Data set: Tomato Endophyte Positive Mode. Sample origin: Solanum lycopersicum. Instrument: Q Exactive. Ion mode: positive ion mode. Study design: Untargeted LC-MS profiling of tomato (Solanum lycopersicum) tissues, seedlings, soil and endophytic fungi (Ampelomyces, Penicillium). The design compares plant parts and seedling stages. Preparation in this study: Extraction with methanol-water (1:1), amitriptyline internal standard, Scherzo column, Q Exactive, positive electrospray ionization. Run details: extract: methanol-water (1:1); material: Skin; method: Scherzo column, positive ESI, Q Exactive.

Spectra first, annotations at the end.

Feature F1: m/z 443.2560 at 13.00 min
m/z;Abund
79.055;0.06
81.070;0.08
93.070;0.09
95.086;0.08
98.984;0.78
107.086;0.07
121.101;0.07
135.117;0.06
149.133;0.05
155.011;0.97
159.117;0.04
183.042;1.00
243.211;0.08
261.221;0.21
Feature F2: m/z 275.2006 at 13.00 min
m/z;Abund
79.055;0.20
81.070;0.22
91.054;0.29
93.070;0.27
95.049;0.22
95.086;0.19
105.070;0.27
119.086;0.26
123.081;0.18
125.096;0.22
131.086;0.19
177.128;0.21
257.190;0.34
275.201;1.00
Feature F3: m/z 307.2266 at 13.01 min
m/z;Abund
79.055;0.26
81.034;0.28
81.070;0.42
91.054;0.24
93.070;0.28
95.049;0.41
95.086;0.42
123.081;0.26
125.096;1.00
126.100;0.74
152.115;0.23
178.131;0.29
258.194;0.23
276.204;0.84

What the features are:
F1 (443.2560): Ion formula C23H40O6P+; adduct and structure open. This ion alone may not settle the call.
F2 (275.2006): Ion formula C18H27O2+; adduct and structure open. Likely class: Fatty Acyls.
F3 (307.2266): Likely formula C19H30O3 ([M+H]+, ion C19H31O3+).
